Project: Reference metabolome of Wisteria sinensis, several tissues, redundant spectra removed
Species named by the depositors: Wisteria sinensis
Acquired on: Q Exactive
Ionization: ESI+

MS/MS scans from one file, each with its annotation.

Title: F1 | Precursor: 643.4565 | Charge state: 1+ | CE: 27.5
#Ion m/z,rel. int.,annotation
67.0550,0.78,C5H7+
79.0549,0.62,C6H7+
81.0705,1.00,C6H9+
91.0547,0.59,C7H7+
93.0704,0.70,C7H9+
95.0861,0.52,C7H11+
105.0702,0.60,C8H9+
107.0859,0.39,C8H11+
119.0858,0.46,C9H11+
275.2004,0.39,C18H27O2+
-> The ion is C39H63O7+. Confidence 0.97.

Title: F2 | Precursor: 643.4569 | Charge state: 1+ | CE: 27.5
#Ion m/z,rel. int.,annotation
67.0551,0.75,C5H7+
79.0549,0.55,C6H7+
81.0706,1.00,C6H9+
91.0548,0.68,C7H7+
93.0705,0.58,C7H9+
95.0861,0.49,C7H11+
105.0703,0.67,C8H9+
119.0859,0.56,C9H11+
147.1169,0.46,C11H15+
259.2058,0.46,C18H27O+
-> The ion is C39H63O7+. Confidence 0.97.

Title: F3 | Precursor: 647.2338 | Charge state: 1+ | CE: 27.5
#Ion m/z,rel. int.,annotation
143.0565,0.12,
165.0185,0.02,
183.0291,0.02,
243.1130,0.03,
271.0603,0.07,C15H11O5+
283.0602,1.00,C16H11O5+
285.1237,0.02,
287.0553,0.02,
303.1346,0.03,
339.1230,0.30,C20H19O5+
-> The ion is C32H39O14+. Likely class: Flavonoids. Confidence 1.00.

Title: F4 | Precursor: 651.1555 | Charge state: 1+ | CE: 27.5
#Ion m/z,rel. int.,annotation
295.0601,0.60,C17H11O5+
307.0600,0.64,C18H11O5+
321.0756,0.63,C19H13O5+
325.0708,0.79,C18H13O6+
337.0707,0.77,C19H13O6+
379.0813,0.76,C21H15O7+
391.0814,0.85,C22H15O7+
409.0921,0.99,C22H17O8+
427.1027,1.00,C22H19O9+
597.1242,0.60,C29H25O14+ loss of 3 H2O
-> The ion is C29H31O17+. Likely class: Flavonoids. Confidence 1.00.

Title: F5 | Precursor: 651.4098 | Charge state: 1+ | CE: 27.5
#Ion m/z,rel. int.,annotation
55.0551,0.34,C4H7+
67.0550,1.00,C5H7+
79.0549,0.36,C6H7+
81.0342,0.63,C5H5O+
81.0706,0.65,C6H9+
83.0498,0.28,C5H7O+
91.0548,0.28,C7H7+
93.0704,0.34,C7H9+
95.0861,0.42,C7H11+
109.1015,0.51,C8H13+
-> The ion is C36H59O10+. Confidence 0.99.

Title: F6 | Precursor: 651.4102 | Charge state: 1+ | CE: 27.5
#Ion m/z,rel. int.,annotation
55.0551,0.29,C4H7+
67.0551,1.00,C5H7+
79.0550,0.32,C6H7+
81.0342,0.55,C5H5O+
81.0706,0.60,C6H9+
91.0548,0.31,C7H7+
93.0705,0.33,C7H9+
95.0861,0.35,C7H11+
109.1016,0.61,C8H13+
229.1435,0.27,C12H21O4+
-> The ion is C36H59O10+. Confidence 0.99.

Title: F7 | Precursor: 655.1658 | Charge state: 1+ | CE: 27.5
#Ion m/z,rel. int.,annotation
91.0548,0.04,C7H7+
119.0494,0.06,C8H7O+
147.0441,0.05,C9H7O2+
153.0183,0.06,C7H5O4+
171.0290,0.02,
175.0391,0.10,C10H7O3+
207.0653,0.25,C11H11O4+
287.0550,1.00,C15H11O6+
-> The ion is C32H31O15+. Likely class: Flavonoids. Confidence 1.00.

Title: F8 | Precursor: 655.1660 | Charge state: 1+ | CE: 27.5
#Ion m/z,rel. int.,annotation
69.0343,0.14,C4H5O+
91.0548,0.17,C7H7+
119.0494,0.28,C8H7O+
127.0392,0.06,C6H7O3+
147.0441,0.25,C9H7O2+
175.0391,0.50,C10H7O3+
207.0653,1.00,C11H11O4+
287.0551,0.20,C15H11O6+
351.1074,0.10,C17H19O8+
369.1181,0.10,C17H21O9+
-> C32H31O15+; most likely C32H30O15 as [M+H]+. No structure assigned. Likely class: Flavonoids. Confidence 0.96.
Possible structures for C32H30O15 [M+H]+ (probability): COc1cc(C=CC(=O)OCC2OC(Oc3cc(O)c4c(=O)cc(-c5ccc(O)c(O)c5)oc4c3)C(O)C(O)C2O)cc(OC)c1O (in silico): 0.14; COc1cc(C=CC(=O)OC2C(CO)OC(Oc3cc4c(O)cc(=O)cc-4oc3-c3ccc(O)c(O)c3)C(O)C2O)cc(OC)c1O: 0.05; COc1cc(C=CC(=O)OCC2OC(Oc3cc4c(=O)cc(O)cc-4oc3-c3ccc(O)c(O)c3)C(O)C(O)C2O)cc(OC)c1O (in silico): 0.05; COc1cc(C=CC(=O)OCC2OC(Oc3cc4oc(-c5ccc(O)cc5)cc(=O)c4c(O)c3O)C(O)C(O)C2O)cc(OC)c1O (in silico): 0.03; not listed: 0.73

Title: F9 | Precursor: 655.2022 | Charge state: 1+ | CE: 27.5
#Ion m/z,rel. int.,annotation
85.0290,0.07,C4H5O2+
105.0703,0.06,C8H9+
171.0804,0.07,C12H11O+
255.0652,0.91,C15H11O4+
283.0602,0.40,C16H11O5+
284.0681,0.10,C16H12O5+•
285.0757,0.20,C16H13O5+
287.0551,0.13,C15H11O6+
475.1391,0.21,C27H23O8+
493.1495,1.00,C27H25O9+
-> C33H35O14+; most likely C33H34O14 as [M+H]+. No structure assigned. Likely class: Isoflavonoids. Confidence 0.99.

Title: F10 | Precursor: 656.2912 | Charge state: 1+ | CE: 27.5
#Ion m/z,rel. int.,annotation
89.0602,0.80,C4H9O2+
97.0288,0.31,C5H5O2+
137.0597,0.62,C8H9O2+
151.0753,0.51,C9H11O2+
163.0752,0.23,C10H11O2+
189.0907,0.22,C12H13O2+
287.1272,0.27,C17H19O4+
313.1432,0.23,C19H21O4+
331.1540,1.00,C19H23O5+
343.1538,0.34,C20H23O5+
-> C31H46NO14+; most likely C31H42O14 as [M+NH4]+. No structure assigned. Confidence 0.98.

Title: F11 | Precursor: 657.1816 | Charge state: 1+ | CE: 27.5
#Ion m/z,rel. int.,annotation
69.0343,0.06,C4H5O+
85.0291,0.08,C4H5O2+
207.0652,0.06,C11H11O4+
257.0444,0.40,C14H9O5+
258.0519,0.09,
271.1440,0.06,
286.0471,0.18,C15H10O6+•
287.0550,0.15,C15H11O6+
477.1177,0.11,C26H21O9+
495.1287,1.00,C26H23O10+
-> C32H33O15+; most likely C32H32O15 as [M+H]+. No structure assigned. Confidence 0.97.

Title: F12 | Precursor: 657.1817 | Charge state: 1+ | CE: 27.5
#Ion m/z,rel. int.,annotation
69.0343,0.05,C4H5O+
85.0290,0.08,C4H5O2+
207.0653,0.06,C11H11O4+
257.0444,0.43,C14H9O5+
258.0525,0.09,
285.0393,0.06,C15H9O6+
286.0471,0.20,C15H10O6+•
287.0549,0.17,C15H11O6+
477.1180,0.11,C26H21O9+
495.1285,1.00,C26H23O10+
-> C32H33O15+; most likely C32H32O15 as [M+H]+. No structure assigned. Confidence 0.98.

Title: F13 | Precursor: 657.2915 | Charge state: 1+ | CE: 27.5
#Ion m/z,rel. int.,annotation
423.2187,0.19,C27H27N4O+
495.2344,0.12,
509.2580,0.12,C33H35NO4+•
511.2729,0.15,C33H37NO4+•
537.2490,0.21,
553.2850,0.13,
581.2764,0.28,C34H37N4O5+ loss of C2H4O3
597.2709,0.59,C34H37N4O6+ loss of C2H4O2
613.3018,0.83,C35H41N4O6+ loss of CO2
625.2654,1.00,C35H37N4O7+ loss of CH4O
-> C36H41N4O8+; most likely C36H40N4O8 as [M+H]+. No structure assigned. Likely class: Tetrapyrroles and derivatives. Confidence 0.91.

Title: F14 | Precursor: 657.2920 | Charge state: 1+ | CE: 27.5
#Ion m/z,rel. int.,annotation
423.2189,0.26,C27H27N4O+
495.2359,0.18,C27H33N3O6+•
508.2470,0.22,
509.2600,0.15,
511.2761,0.15,
537.2508,0.23,C32H33N4O4+
581.2759,0.27,C34H37N4O5+ loss of C2H4O3
597.2716,0.59,C34H37N4O6+ loss of C2H4O2
613.3022,0.75,C35H41N4O6+ loss of CO2
625.2664,1.00,C35H37N4O7+ loss of CH4O
-> C36H41N4O8+; most likely C36H40N4O8 as [M+H]+. No structure assigned. Likely class: Tetrapyrroles and derivatives. Confidence 0.91.

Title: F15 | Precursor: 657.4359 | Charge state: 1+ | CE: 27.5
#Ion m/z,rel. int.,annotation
55.0551,0.51,C4H7+
67.0550,0.72,C5H7+
79.0549,0.68,C6H7+
81.0705,0.62,C6H9+
91.0548,0.56,C7H7+
93.0704,0.53,C7H9+
105.0703,0.51,C8H9+
275.2004,0.67,C18H27O2+
291.1955,1.00,C18H27O3+
639.4255,0.63,C39H59O7+ loss of H2O
-> The ion is C39H61O8+. Confidence 0.93.

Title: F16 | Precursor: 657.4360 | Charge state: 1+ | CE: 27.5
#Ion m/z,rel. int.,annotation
67.0551,0.80,C5H7+
79.0549,0.72,C6H7+
81.0706,1.00,C6H9+
91.0548,0.79,C7H7+
93.0705,0.64,C7H9+
105.0703,0.69,C8H9+
107.0859,0.46,C8H11+
119.0858,0.51,C9H11+
275.2008,0.60,C18H27O2+
291.1956,0.85,C18H27O3+
-> The ion is C39H61O8+. Confidence 0.93.

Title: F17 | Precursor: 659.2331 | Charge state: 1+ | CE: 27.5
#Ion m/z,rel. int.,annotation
81.0706,0.02,
147.1169,0.03,
153.0183,0.04,C7H5O4+
229.1436,0.10,C12H21O4+
287.0549,1.00,C15H11O6+
-> The ion is C33H39O14+. Confidence 0.99.

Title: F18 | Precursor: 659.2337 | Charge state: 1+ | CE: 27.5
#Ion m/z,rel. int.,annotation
153.0183,0.04,C7H5O4+
287.0549,1.00,C15H11O6+
-> The ion is C33H39O14+. Likely class: Flavonoids. Confidence 0.95.

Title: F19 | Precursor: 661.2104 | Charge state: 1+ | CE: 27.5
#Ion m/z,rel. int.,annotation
105.0703,0.04,C8H9+
133.0648,0.04,C9H9O+
193.0861,0.09,C11H13O3+
216.0757,0.19,C11H13NaO3+•
245.0633,0.04,C8H14NaO7+
289.0531,0.22,C9H14NaO9+
399.1563,0.05,C24H24NaO4+
575.2084,0.06,
617.2206,0.54,C29H38NaO13+ loss of CO2
661.2099,1.00,C30H38NaO15+ precursor
-> C30H38NaO15+; most likely C30H38O15 as [M+Na]+. No structure assigned. Confidence 0.98.
Possible structures for C30H38O15 [M+Na]+ (probability): C=CCc1cc(OC)c(OC(CO)C(OC2OC(COC(=O)CC(=O)O)C(O)C(O)C2O)c2ccc(O)c(OC)c2)c(OC)c1 (in silico): 0.13; not listed: 0.87

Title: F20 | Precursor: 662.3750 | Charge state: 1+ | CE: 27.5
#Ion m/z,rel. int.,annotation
67.0550,0.48,C5H7+
79.0550,0.42,C6H7+
81.0342,0.54,C5H5O+
91.0547,0.36,C7H7+
93.0704,0.43,C7H9+
135.1169,0.34,C10H15+
211.1329,0.46,C12H19O3+
255.1592,0.70,C14H23O4+
447.2744,0.73,
465.2849,1.00,C26H41O7+
-> C32H56NO13+; most likely C32H52O13 as [M+NH4]+. No structure assigned. Confidence 0.93.

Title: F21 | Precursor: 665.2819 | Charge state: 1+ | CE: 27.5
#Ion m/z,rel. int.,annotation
122.0604,0.20,C7H8NO+
140.0707,0.31,C7H10NO2+
204.0655,0.20,C11H10NO3+
285.1234,0.18,C16H17N2O3+
303.1342,0.27,C16H19N2O4+
313.1183,0.32,C17H17N2O4+
415.1529,0.18,C24H21N3O4+•
416.1604,0.24,C24H22N3O4+
474.1661,0.33,C26H24N3O6+
615.2449,1.00,C33H35N4O8+ loss of CH6O2
-> C34H41N4O10+; most likely C34H40N4O10 as [M+H]+. No structure assigned. Confidence 0.96.

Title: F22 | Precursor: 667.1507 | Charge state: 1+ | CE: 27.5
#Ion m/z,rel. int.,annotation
143.0565,0.05,
153.0184,0.04,
287.0551,1.00,C15H11O6+
-> The ion is C29H31O18+. Likely class: Flavonoids. Confidence 0.99.

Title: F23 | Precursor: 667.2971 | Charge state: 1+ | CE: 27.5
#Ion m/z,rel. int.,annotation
164.0706,0.40,C9H10NO2+
279.1126,0.69,C17H15N2O2+
297.1232,0.30,C17H17N2O3+
309.1233,0.24,C18H17N2O3+
311.1388,0.50,C18H19N2O3+
337.1180,0.57,C19H17N2O4+
339.1341,0.37,C19H19N2O4+
452.2181,1.00,C25H30N3O5+
478.1974,0.30,C26H28N3O6+
635.2708,0.43,C33H39N4O9+ loss of CH4O
-> C34H43N4O10+; most likely C34H42N4O10 as [M+H]+. No structure assigned. Confidence 0.93.
Possible structures for C34H42N4O10 [M+H]+ (probability): COC(=O)C1C(=O)C2=C(C)C(CC3NC(=O)C(C)=C3CCO)=NC2C1c1[nH]c(CC2NC(=O)C(C(O)CO)=C2C)c(C)c1CCC(=O)O: 0.15; not listed: 0.85

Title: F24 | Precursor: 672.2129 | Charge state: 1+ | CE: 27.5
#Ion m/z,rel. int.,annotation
69.0343,0.07,C4H5O+
85.0291,0.17,C4H5O2+
87.0083,0.07,C3H3O3+
91.0548,1.00,C7H7+
97.0289,0.09,C5H5O2+
127.0392,0.13,C6H7O3+
167.0342,0.07,C8H7O4+
269.0808,0.13,C16H13O4+
335.0916,0.13,C20H15O5+
353.1026,0.10,C20H17O6+
-> C29H38NO17+; most likely C29H34O17 as [M+NH4]+. No structure assigned. Likely class: Organooxygen compounds. Confidence 0.93.

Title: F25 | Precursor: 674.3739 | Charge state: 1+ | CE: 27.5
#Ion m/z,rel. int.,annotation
67.0550,0.27,C5H7+
79.0549,0.22,C6H7+
81.0341,0.17,C5H5O+
81.0706,0.35,C6H9+
91.0548,0.21,C7H7+
93.0704,0.27,C7H9+
107.0859,0.19,C8H11+
269.1748,0.18,C15H25O4+
283.1537,0.19,C15H23O5+
477.2848,1.00,C27H41O7+
-> C33H56NO13+; most likely C33H52O13 as [M+NH4]+. No structure assigned. Confidence 0.94.

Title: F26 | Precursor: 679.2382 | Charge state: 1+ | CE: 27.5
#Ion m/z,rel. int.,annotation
69.0343,0.11,C4H5O+
117.0338,0.14,C8H5O+
127.0391,0.07,C6H7O3+
137.0598,0.27,C8H9O2+
145.0284,0.48,C9H5O2+
149.0598,0.07,C9H9O2+
175.0754,0.09,C11H11O2+
177.0547,1.00,C10H9O3+
287.0549,0.27,C15H11O6+
299.0550,0.13,C16H11O6+
-> The ion is C36H39O13+. Confidence 0.98.

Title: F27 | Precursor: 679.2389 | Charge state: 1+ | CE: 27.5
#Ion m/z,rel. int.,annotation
69.0343,0.11,C4H5O+
117.0338,0.17,C8H5O+
127.0392,0.06,C6H7O3+
137.0598,0.26,C8H9O2+
145.0284,0.44,C9H5O2+
149.0598,0.06,C9H9O2+
175.0754,0.09,C11H11O2+
177.0547,1.00,C10H9O3+
287.0550,0.27,C15H11O6+
299.0550,0.15,C16H11O6+
-> The ion is C36H39O13+. Confidence 0.98.

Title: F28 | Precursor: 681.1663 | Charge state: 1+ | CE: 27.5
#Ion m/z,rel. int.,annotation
85.0291,0.03,
153.0183,0.04,C7H5O4+
287.0549,1.00,C15H11O6+
-> The ion is C30H33O18+. Confidence 1.00.

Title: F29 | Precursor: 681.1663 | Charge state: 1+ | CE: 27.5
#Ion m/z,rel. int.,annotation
153.0183,0.04,C7H5O4+
287.0550,1.00,C15H11O6+
-> The ion is C30H33O18+. Likely class: Flavonoids. Confidence 1.00.

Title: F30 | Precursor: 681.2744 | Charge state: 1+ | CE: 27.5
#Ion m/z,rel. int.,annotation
122.0604,0.10,
140.0707,0.11,C7H10NO2+
143.0567,0.09,
172.0395,0.10,C10H6NO2+
204.0656,0.16,
214.0865,0.09,
259.1079,0.82,
301.1183,0.62,
319.1288,1.00,
337.1394,0.21,
-> C33H36F3N8O5+ fits the precursor and fragments; [M+H]+ of C33H35F3N8O5. Structure not assigned.

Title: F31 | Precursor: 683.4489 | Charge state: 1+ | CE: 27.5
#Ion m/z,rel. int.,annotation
67.0550,0.03,C5H7+
79.0549,0.03,C6H7+
81.0705,0.03,C6H9+
91.0547,0.02,C7H7+
93.0703,0.03,C7H9+
95.0860,0.02,C7H11+
119.0858,0.02,C9H11+
333.2037,0.10,C18H30NaO4+
389.2294,0.05,C21H34NaO5+
683.4493,1.00,C39H64NaO8+ precursor
-> C39H64NaO8+; most likely C39H64O8 as [M+Na]+. No structure assigned. Confidence 0.93.

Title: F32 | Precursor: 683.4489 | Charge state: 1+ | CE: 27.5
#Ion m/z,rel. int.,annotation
67.0549,0.02,C5H7+
79.0549,0.03,C6H7+
81.0706,0.04,C6H9+
91.0549,0.02,C7H7+
93.0703,0.03,C7H9+
95.0861,0.02,C7H11+
107.0859,0.02,C8H11+
333.2041,0.08,C18H30NaO4+
389.2292,0.05,C21H34NaO5+
683.4490,1.00,C39H64NaO8+ precursor
-> C39H64NaO8+; most likely C39H64O8 as [M+Na]+. No structure assigned. Confidence 0.91.

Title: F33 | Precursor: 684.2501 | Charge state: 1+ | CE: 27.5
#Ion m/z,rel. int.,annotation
85.0291,0.24,C4H5O2+
100.1126,0.27,
145.0650,0.36,C10H9O+
167.0705,0.50,C9H11O3+
173.0599,0.61,C11H9O2+
190.0625,0.36,C11H10O3+•
205.0861,1.00,C12H13O3+
217.0861,0.41,C13H13O3+
235.0965,0.29,C13H15O4+
265.1073,0.39,C14H17O5+
-> The ion is C31H42NO16+. Likely class: Lignan glycosides. Confidence 1.00.

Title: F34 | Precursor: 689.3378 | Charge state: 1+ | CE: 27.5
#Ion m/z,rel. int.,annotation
81.0706,0.21,C6H9+
85.0291,0.18,C4H5O2+
91.0548,0.23,C7H7+
93.0704,0.16,C7H9+
131.0856,0.20,C10H11+
143.0564,0.95,
143.0857,0.20,C11H11+
145.1013,0.16,C11H13+
273.1849,0.32,C18H25O2+
347.2217,1.00,C21H31O4+
-> The ion is C33H53O15+. Confidence 0.92.

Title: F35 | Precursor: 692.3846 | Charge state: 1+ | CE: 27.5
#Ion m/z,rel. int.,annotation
55.0551,0.31,C4H7+
67.0550,1.00,C5H7+
79.0549,0.37,C6H7+
81.0705,0.76,C6H9+
93.0704,0.41,C7H9+
109.1015,0.47,C8H13+
229.1435,0.60,C12H21O4+
269.1748,0.78,C15H25O4+
423.2740,0.45,C24H39O6+
495.2951,0.69,C27H43O8+
-> C33H58NO14+; most likely C33H54O14 as [M+NH4]+. No structure assigned. Confidence 0.95.

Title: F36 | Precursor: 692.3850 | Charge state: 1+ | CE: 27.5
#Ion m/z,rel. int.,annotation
67.0550,1.00,C5H7+
79.0549,0.40,C6H7+
81.0705,0.88,C6H9+
91.0548,0.34,C7H7+
93.0704,0.48,C7H9+
109.1015,0.45,C8H13+
229.1435,0.49,C12H21O4+
269.1747,0.64,C15H25O4+
423.2744,0.37,C24H39O6+
495.2880,0.37,
-> C33H58NO14+; most likely C33H54O14 as [M+NH4]+. No structure assigned. Confidence 0.95.

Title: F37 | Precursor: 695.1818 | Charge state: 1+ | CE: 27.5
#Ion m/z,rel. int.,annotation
85.0291,0.04,
258.0525,0.12,C14H10O5+•
286.0472,0.33,C15H10O6+•
301.0706,1.00,C16H13O6+
302.0738,0.03,
-> The ion is C31H35O18+. Likely class: Flavonoids. Confidence 0.99.

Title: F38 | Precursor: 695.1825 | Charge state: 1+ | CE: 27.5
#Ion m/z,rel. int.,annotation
85.0291,0.03,
258.0526,0.13,C14H10O5+•
286.0473,0.33,C15H10O6+•
301.0707,1.00,C16H13O6+
302.0742,0.03,
-> The ion is C31H35O18+. Likely class: Flavonoids. Confidence 0.99.
